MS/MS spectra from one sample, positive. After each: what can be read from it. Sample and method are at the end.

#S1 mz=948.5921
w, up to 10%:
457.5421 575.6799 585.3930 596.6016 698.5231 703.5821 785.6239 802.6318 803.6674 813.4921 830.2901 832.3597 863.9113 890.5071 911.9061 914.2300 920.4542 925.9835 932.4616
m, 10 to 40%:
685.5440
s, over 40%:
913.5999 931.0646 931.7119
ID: No confident match or formula. Observed at 3.8 min.

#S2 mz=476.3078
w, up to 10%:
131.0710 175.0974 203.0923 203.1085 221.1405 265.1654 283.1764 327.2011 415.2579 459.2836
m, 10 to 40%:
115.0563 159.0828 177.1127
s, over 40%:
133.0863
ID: [M+NH4]+ of C20H42O11: decaethylene glycol, OCCOCCOCCOCCOCCOCCOCCOCCOCCOCCO. Class: Organooxygen compounds. (p = 0.91). Observed at 2.4 min.
Annotated peaks: 133.0863 C6H13O3+ (piece *CCOCCOCCO); 177.1127 C8H17O4+ (piece *CCOCCOCCOCCO)
Ranked candidates for C20H42O11 [M+NH4]+: decaethylene glycol, OCCOCCOCCOCCOCCOCCOCCOCCOCCOCCO: 0.91; none of these: 0.09

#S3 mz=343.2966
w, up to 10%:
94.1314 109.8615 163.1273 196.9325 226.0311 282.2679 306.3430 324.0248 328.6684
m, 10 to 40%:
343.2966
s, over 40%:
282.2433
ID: Ion formula C19H39N2O3+; adduct and structure open. (p = 0.97). Observed at 3.3 min.
Annotated peaks: 282.2433 C17H32NO2+; 343.2966 C19H39N2O3+ precursor

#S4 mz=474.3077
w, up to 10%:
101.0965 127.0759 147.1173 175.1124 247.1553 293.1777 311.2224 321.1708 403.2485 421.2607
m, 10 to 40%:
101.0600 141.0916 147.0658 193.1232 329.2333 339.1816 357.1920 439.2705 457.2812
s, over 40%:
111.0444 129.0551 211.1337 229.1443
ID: Ion formula C24H44NO8+; adduct and structure open. (p = 0.97). Observed at 4.8 min.
Annotated peaks: 101.0600 C5H9O2+; 111.0444 C6H7O2+; 129.0551 C6H9O3+; 141.0916 C8H13O2+; 147.0658 C6H11O4+; 193.1232 C12H17O2+; 211.1337 C12H19O3+; 229.1443 C12H21O4+; 247.1553 C12H23O5+; 311.2224 C18H31O4+; 329.2333 C18H33O5+; 357.1920 C18H29O7+; 421.2607 C24H37O6+; 439.2705 C24H39O7+; 457.2812 C24H41O8+

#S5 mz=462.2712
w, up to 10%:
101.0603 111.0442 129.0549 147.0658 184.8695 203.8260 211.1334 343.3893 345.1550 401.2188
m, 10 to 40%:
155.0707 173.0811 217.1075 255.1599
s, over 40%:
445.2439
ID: Likely formula C22H36O9 ([M+NH4]+, ion C22H40NO9+). (p = 0.82). Observed at 3.6 min.
Annotated peaks: 111.0442 C6H7O2+; 129.0549 C6H9O3+; 155.0707 C8H11O3+; 173.0811 C8H13O4+; 211.1334 C12H19O3+; 217.1075 C10H17O5+; 255.1599 C14H23O4+; 345.1550 C16H25O8+; 401.2188 C20H33O8+; 445.2439 C22H37O9+

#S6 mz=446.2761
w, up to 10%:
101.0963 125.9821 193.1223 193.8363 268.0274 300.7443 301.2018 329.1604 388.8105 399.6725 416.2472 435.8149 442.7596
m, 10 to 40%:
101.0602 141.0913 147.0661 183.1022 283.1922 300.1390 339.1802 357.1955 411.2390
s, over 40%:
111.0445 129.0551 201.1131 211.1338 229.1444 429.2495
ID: Likely formula C22H36O8 ([M+NH4]+, ion C22H40NO8+). (p = 0.89). Observed at 4.1 min.
Annotated peaks: 101.0602 C5H9O2+; 101.0963 C6H13O+; 111.0445 C6H7O2+; 129.0551 C6H9O3+; 141.0913 C8H13O2+; 147.0661 C6H11O4+; 183.1022 C10H15O3+; 193.1223 C12H17O2+; 201.1131 C10H17O4+; 211.1338 C12H19O3+; 229.1444 C12H21O4+; 283.1922 C16H27O4+; 301.2018 C16H29O5+; 329.1604 C16H25O7+; 411.2390 C22H35O7+; 429.2495 C22H37O8+
Ranked candidates for C22H36O8 [M+NH4]+: O=C1CCCCC(=O)OCCCCOC(=O)CCCCC(=O)OCCCCCCO1 (in silico): 0.09; CC1(C)COC(=O)CCCCC(=O)OCC(C)(C)COC(=O)CCCCC(=O)OC1: 0.04; O=C1CCCCCCC(=O)OCCCCOC(=O)CCCCC(=O)OCCCCO1 (in silico): 0.03; none of these: 0.84

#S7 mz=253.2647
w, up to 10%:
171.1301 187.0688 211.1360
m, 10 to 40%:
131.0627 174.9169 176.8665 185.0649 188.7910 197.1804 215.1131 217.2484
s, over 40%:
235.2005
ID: No confident match or formula. Observed at 5.3 min.

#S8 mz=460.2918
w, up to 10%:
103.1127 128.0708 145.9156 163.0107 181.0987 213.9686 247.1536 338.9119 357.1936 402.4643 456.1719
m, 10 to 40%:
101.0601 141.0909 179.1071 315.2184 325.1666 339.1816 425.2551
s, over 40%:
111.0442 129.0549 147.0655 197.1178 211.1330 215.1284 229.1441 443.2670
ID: Ion formula C23H42NO8+; adduct and structure open. (p = 0.98). Observed at 4.4 min.
Annotated peaks: 101.0601 C5H9O2+; 103.1127 C6H15O+; 111.0442 C6H7O2+; 129.0549 C6H9O3+; 141.0909 C8H13O2+; 147.0655 C6H11O4+; 179.1071 C11H15O2+; 197.1178 C11H17O3+; 211.1330 C12H19O3+; 215.1284 C11H19O4+; 229.1441 C12H21O4+; 315.2184 C17H31O5+; 425.2551 C23H37O7+

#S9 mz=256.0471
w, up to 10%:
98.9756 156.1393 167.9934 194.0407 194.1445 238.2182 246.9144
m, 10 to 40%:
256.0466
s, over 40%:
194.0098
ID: Likely formula C11H13NO2S2 ([M+H]+, ion C11H14NO2S2+). (p = 0.99). Observed at 3.5 min.
Annotated peaks: 194.0098 C9H8NS2+; 256.0466 C11H14NO2S2+ precursor
Ranked candidates for C11H13NO2S2 [M+H]+: 2-[2-(1,3-benzothiazol-2-ylsulfanyl)ethoxy]ethanol, OCCOCCSc1nc2ccccc2s1: 0.48; none of these: 0.52

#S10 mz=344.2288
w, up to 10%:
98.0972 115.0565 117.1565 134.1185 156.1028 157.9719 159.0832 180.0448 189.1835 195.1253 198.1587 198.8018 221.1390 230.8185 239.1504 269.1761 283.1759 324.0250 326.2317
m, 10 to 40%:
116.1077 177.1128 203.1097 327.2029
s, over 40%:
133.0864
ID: Ion formula C14H34NO8+; adduct and structure open. Class: Organooxygen compounds. (p = 1.00). Observed at 2.5 min.
Annotated peaks: 133.0864 C6H13O3+; 156.1028 C8H14NO2+; 177.1128 C8H17O4+; 239.1504 C10H23O6+; 283.1759 C12H27O7+; 327.2029 C14H31O8+

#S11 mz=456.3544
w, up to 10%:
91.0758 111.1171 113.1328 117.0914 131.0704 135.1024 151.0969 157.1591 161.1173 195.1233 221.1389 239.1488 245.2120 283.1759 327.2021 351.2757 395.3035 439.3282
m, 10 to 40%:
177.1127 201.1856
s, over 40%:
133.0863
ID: Likely formula C22H46O8 ([M+NH4]+, ion C22H50NO8+). (p = 1.00). Observed at 4.7 min.
Annotated peaks: 113.1328 C8H17+; 117.0914 C6H13O2+; 133.0863 C6H13O3+; 157.1591 C10H21O+; 177.1127 C8H17O4+; 201.1856 C12H25O2+; 221.1389 C10H21O5+; 245.2120 C14H29O3+; 327.2021 C14H31O8+; 439.3282 C22H47O8+
Ranked candidates for C22H46O8 [M+NH4]+: CCCCCCCCOCCOCCOCCOCCOCCOCCOCCO: 0.30; CCCCC(CC)COCCOCCOCCOCCOCCOCCOCCO: 0.04; none of these: 0.66

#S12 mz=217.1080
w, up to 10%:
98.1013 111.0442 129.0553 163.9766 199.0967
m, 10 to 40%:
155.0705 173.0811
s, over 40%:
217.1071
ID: Level 4: C10H16O5 | [M+H]+. Observed at 1.3 min.
Annotated peaks: 111.0442 C6H7O2+; 129.0553 C6H9O3+; 155.0705 C8H11O3+; 173.0811 C8H13O4+; 199.0967 C10H15O4+; 217.1071 C10H17O5+ precursor

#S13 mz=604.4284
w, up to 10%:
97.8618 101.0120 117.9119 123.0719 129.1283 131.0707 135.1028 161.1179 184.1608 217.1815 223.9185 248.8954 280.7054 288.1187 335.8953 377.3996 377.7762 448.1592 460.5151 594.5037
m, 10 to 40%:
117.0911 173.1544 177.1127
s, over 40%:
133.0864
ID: Likely formula C28H58O12 ([M+NH4]+, ion C28H62NO12+). Class: Organooxygen compounds. (p = 0.96). Observed at 3.4 min.
Annotated peaks: 117.0911 C6H13O2+; 129.1283 C8H17O+; 131.0707 C6H11O3+; 133.0864 C6H13O3+; 173.1544 C10H21O2+; 177.1127 C8H17O4+; 217.1815 C12H25O3+
Ranked candidates for C28H58O12 [M+NH4]+: CCCCCCOCCOCCOCCOCCOCCOCCOCCOCCOCCOCCOCCO: 0.47; CCC(C)CCOCCOCCOCCOCCOCCOCCOCCOCCOCCOCCOCCO (in silico): 0.05; none of these: 0.48

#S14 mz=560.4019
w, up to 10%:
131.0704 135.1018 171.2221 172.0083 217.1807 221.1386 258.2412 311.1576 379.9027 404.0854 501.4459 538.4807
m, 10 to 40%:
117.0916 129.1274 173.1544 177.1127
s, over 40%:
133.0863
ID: Likely formula C26H54O11 ([M+NH4]+, ion C26H58NO11+). (p = 0.99). Observed at 3.4 min.
Annotated peaks: 117.0916 C6H13O2+; 129.1274 C8H17O+; 133.0863 C6H13O3+; 173.1544 C10H21O2+; 177.1127 C8H17O4+; 217.1807 C12H25O3+; 221.1386 C10H21O5+
Ranked candidates for C26H54O11 [M+NH4]+: CCCCCCOCCOCCOCCOCCOCCOCCOCCOCCOCCOCCO: 0.45; CCC(C)CCOCCOCCOCCOCCOCCOCCOCCOCCOCCOCCO (in silico): 0.05; none of these: 0.50

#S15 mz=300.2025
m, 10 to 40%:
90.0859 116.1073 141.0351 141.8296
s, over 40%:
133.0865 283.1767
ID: Ion formula C12H30NO7+; adduct and structure open. (p = 0.91). Observed at 2.5 min.
Annotated peaks: 133.0865 C6H13O3+; 283.1767 C12H27O7+

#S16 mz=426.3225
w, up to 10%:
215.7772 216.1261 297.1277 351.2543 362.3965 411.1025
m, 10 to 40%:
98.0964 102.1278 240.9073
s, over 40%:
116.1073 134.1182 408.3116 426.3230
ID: Ion formula C24H44NO5+; adduct and structure open. (p = 0.93). Observed at 4.4 min.
Annotated peaks: 98.0964 C6H12N+; 102.1278 C6H16N+; 116.1073 C6H14NO+; 134.1182 C6H16NO2+; 351.2543 C21H35O4+; 408.3116 C24H42NO4+; 426.3230 C24H44NO5+ precursor

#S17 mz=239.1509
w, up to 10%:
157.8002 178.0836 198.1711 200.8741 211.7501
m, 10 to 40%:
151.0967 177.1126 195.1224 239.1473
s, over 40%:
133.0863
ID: Unassigned. Observed at 2.7 min.

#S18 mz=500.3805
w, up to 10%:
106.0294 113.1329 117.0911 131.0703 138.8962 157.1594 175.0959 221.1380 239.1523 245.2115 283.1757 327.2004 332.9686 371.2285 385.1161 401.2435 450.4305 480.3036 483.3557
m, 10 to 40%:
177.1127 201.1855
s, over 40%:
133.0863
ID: Likely formula C24H50O9 ([M+NH4]+, ion C24H54NO9+). Class: Organooxygen compounds. (p = 0.99). Observed at 4.7 min.
Annotated peaks: 113.1329 C8H17+; 117.0911 C6H13O2+; 133.0863 C6H13O3+; 157.1594 C10H21O+; 177.1127 C8H17O4+; 201.1855 C12H25O2+; 245.2115 C14H29O3+; 371.2285 C16H35O9+; 483.3557 C24H51O9+
Ranked candidates for C24H50O9 [M+NH4]+: CCCCCCCCOCCOCCOCCOCCOCCOCCOCCOCCO: 0.47; CCCCC(CC)COCCOCCOCCOCCOCCOCCOCCOCCO: 0.09; none of these: 0.44

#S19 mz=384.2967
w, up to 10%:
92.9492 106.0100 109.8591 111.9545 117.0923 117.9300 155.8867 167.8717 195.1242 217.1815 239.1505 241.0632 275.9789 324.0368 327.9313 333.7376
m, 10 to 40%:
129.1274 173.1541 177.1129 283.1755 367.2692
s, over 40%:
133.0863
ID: Likely formula C18H38O7 ([M+NH4]+, ion C18H42NO7+). Class: Organooxygen compounds. (p = 0.98). Observed at 3.5 min.
Annotated peaks: 117.0923 C6H13O2+; 129.1274 C8H17O+; 133.0863 C6H13O3+; 173.1541 C10H21O2+; 177.1129 C8H17O4+; 195.1242 C8H19O5+; 239.1505 C10H23O6+; 283.1755 C12H27O7+; 367.2692 C18H39O7+
Ranked candidates for C18H38O7 [M+NH4]+: CCCCCCOCCOCCOCCOCCOCCOCCO: 0.43; CCC(C)CCOCCOCCOCCOCCOCCOCCO: 0.08; none of these: 0.49

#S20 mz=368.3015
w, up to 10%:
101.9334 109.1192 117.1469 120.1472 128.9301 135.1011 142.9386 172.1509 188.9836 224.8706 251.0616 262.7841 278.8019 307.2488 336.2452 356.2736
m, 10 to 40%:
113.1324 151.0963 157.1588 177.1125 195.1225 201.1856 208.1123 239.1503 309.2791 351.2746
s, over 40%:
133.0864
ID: Likely formula C18H38O6 ([M+NH4]+, ion C18H42NO6+). (p = 0.95). Observed at 4.8 min.
Annotated peaks: 113.1324 C8H17+; 133.0864 C6H13O3+; 135.1011 C6H15O3+; 151.0963 C6H15O4+; 157.1588 C10H21O+; 177.1125 C8H17O4+; 195.1225 C8H19O5+; 201.1856 C12H25O2+; 239.1503 C10H23O6+; 307.2488 C16H35O5+; 351.2746 C18H39O6+
Ranked candidates for C18H38O6 [M+NH4]+: 3,6,9,12,15-Pentaoxatricosan-1-ol, CCCCCCCCOCCOCCOCCOCCOCCO: 0.44; CC(C)CCCCCOCCOCCOCCOCCOCCO: 0.08; CCCCC(C)CCOCCOCCOCCOCCOCCO: 0.08; CCC(C)CCCCOCCOCCOCCOCCOCCO: 0.05; none of these: 0.35

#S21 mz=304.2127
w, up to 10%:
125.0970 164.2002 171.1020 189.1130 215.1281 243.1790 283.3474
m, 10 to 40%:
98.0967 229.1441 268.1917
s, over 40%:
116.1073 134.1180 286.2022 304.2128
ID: Likely formula C15H29NO5 ([M+H]+, ion C15H30NO5+). (p = 0.92). Observed at 2.4 min.
Annotated peaks: 98.0967 C6H12N+; 116.1073 C6H14NO+; 134.1180 C6H16NO2+; 215.1281 C11H19O4+; 229.1441 C12H21O4+; 268.1917 C15H26NO3+; 286.2022 C15H28NO4+; 304.2128 C15H30NO5+ precursor
Ranked candidates for C15H29NO5 [M+H]+: CC(O)CN(CC(C)O)C(=O)CCCCCCCC(=O)O (in silico): 0.21; none of these: 0.79

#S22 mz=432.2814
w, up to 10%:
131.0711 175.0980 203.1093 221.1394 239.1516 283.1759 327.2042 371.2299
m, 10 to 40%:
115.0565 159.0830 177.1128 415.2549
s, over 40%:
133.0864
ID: [M+NH4]+ of C18H38O10: Nonaethylene glycol, OCCOCCOCCOCCOCCOCCOCCOCCOCCO. Class: Organooxygen compounds. (p = 0.90). Observed at 2.4 min.
Annotated peaks: 133.0864 C6H13O3+ (piece *CCOCCOCCO); 177.1128 C8H17O4+ (piece *CCOCCOCCOCCO); 221.1394 C10H21O5+ (piece *CCOCCOCCOCCOCCO); 415.2549 C18H39O10+
Ranked candidates for C18H38O10 [M+NH4]+: Nonaethylene glycol, OCCOCCOCCOCCOCCOCCOCCOCCOCCO: 0.90; none of these: 0.10

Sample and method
Organism: Homo sapiens
Instrument: LTQ Orbitrap Velos
Study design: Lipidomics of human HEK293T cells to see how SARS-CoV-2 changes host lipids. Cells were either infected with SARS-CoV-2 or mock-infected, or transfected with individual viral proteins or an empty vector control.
Treatment: GFP plasmid
Material: cells
Time: 48 h
Strain: HEK293T
Project: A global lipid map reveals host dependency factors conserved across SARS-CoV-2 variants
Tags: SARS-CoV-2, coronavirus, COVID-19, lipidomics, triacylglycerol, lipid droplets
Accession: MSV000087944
